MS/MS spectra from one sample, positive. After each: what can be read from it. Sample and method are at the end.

{"spectrum_id": "F1", "parent_mz": 510.4389, "precursor_charge": "1+", "peaks": [[493.4189, 11], [283.1747, 19], [177.1118, 21], [133.0860, 54], [128.0835, 11], [126.1043, 13], [89.0602, 100], [85.1017, 16, "C6H13+"], [85.0774, 12], [83.0868, 4, "C6H11+"]]}
Result: Likely formula C27H56O7 ([M+NH4]+, ion C27H60NO7+). Likely class: Organooxygen compounds. It comes off at 5.9 min.
Candidates for C27H56O7 [M+NH4]+, with the chance of each: CCCCCCCCCCCCCCCOCCOCCOCCOCCOCCOCCO 0.50; other 0.50

{"spectrum_id": "F2", "parent_mz": 279.1589, "precursor_charge": "1+", "peaks": [[219.0604, 2], [150.0268, 11], [149.0233, 100, "C8H5O3+ loss of C8H18O"], [109.1021, 1]]}
Result: Likely formula C16H22O4 ([M+H]+, ion C16H23O4+). Likely class: Benzene and substituted derivatives. It comes off at 6.2 min.
Candidates for C16H22O4 [M+H]+, with the chance of each: Dibutyl phthalate, CCCCOC(=O)c1ccccc1C(=O)OCCCC 0.30; Diisobutyl phthalate, CC(C)COC(=O)c1ccccc1C(=O)OCC(C)C 0.07; Octyl hydrogen phthalate, CCCCCCCCOC(=O)c1ccccc1C(=O)O 0.06; other 0.57

{"spectrum_id": "F3", "parent_mz": 197.1535, "precursor_charge": "1+", "peaks": [[197.1536, 93, "C12H21O2+ precursor"], [179.1452, 33], [140.0484, 24], [109.1028, 25], [100.0772, 36], [97.1016, 37, "C7H13+ loss of C5H8O2"], [95.0860, 52, "C7H11+ loss of C5H10O2"], [85.0290, 100, "C4H5O2+ loss of C8H16"], [83.0860, 57, "C6H11+ loss of C6H10O2"], [81.0704, 36, "C6H9+ loss of C6H12O2"]]}
Result: Composition C12H21O2+; not identified further. It comes off at 5.0 min.

{"spectrum_id": "F4", "parent_mz": 528.4111, "precursor_charge": "1+", "peaks": [[511.3947, 15], [371.2338, 13], [229.2177, 4, "C14H29O2+"], [178.1194, 4], [177.1147, 19, "C11H15NO+•"], [133.0859, 69, "C6H13O3+"], [117.0923, 7, "C6H13O2+"], [89.0602, 100, "C4H9O2+"], [87.0451, 5, "C4H7O2+"], [85.1025, 20]]}
Result: Likely formula C26H54O9 ([M+NH4]+, ion C26H58NO9+). Likely class: Organooxygen compounds. It comes off at 5.2 min.
Candidates for C26H54O9 [M+NH4]+, with the chance of each: CCCCCCCCCCOCCOCCOCCOCCOCCOCCOCCOCCO 0.47; CC(C)CCCCCCCOCCOCCOCCOCCOCCOCCOCCOCCO 0.08; CCCCCC(CCC)COCCOCCOCCOCCOCCOCCOCCOCCO 0.04; other 0.41

{"spectrum_id": "F5", "parent_mz": 212.1436, "precursor_charge": "1+", "peaks": [[212.1434, 51, "C15H18N+ precursor"], [195.1400, 3], [181.1040, 12], [153.0926, 3], [145.0431, 3], [121.1023, 3], [120.0824, 14], [92.0587, 5], [91.0547, 100, "C7H7+ loss of C8H11N"], [88.0770, 13]]}
Result: Composition C15H18N+; not identified further. Likely class: Benzene and substituted derivatives. It comes off at 2.6 min.

{"spectrum_id": "F6", "parent_mz": 171.1492, "precursor_charge": "1+", "peaks": [[171.1491, 100, "C9H19N2O+ precursor"], [149.9424, 10], [148.9771, 16], [130.0627, 15], [130.0513, 4], [128.1434, 8, "C8H18N+ loss of HNCO"], [100.1124, 19, "C6H14N+ loss of C3H5NO"], [97.1025, 4, "C7H13+ loss of C2H6N2O"], [89.0714, 64, "C3H9N2O+ loss of C6H10"], [83.0861, 12, "C6H11+ loss of C3H8N2O"]]}
Result: Likely formula C9H18N2O ([M+H]+, ion C9H19N2O+). It comes off at 5.1 min.
Candidates for C9H18N2O [M+H]+, with the chance of each: 1-Cyclohexyl-3-ethylurea, CCNC(=O)NC1CCCCC1 0.13; other 0.87

{"spectrum_id": "F7", "parent_mz": 305.2106, "precursor_charge": "1+", "peaks": [[305.2108, 100, "C19H29O3+ precursor"], [287.2006, 21, "C19H27O2+ loss of H2O"], [269.1941, 7], [259.2063, 11, "C18H27O+ loss of CH2O2"], [245.1902, 8, "C17H25O+ loss of C2H4O2"], [109.1027, 7], [95.0870, 8], [91.0547, 9, "C7H7+"], [90.9771, 10], [81.0705, 9, "C6H9+"]]}
Result: Composition C19H29O3+; not identified further. It comes off at 5.2 min.

{"spectrum_id": "F8", "parent_mz": 662.4471, "precursor_charge": "1+", "peaks": [[662.4461, 79, "C34H64NO11+ precursor"], [291.2315, 70], [247.2059, 60, "C17H27O+"], [205.1101, 26, "C12H15NO2+•"], [165.0911, 29, "C10H13O2+"], [133.0861, 78, "C6H13O3+"], [121.0651, 43, "C8H9O+"], [89.0603, 100, "C4H9O2+"], [87.0447, 29, "C4H7O2+"], [85.1018, 47, "C6H13+"]]}
Result: Composition C34H64NO11+; not identified further. It comes off at 5.6 min.

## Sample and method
Mass spectrometer: Q Exactive
Run type: blank
Data set: MS Group 4 Person 4.1 through 4.4
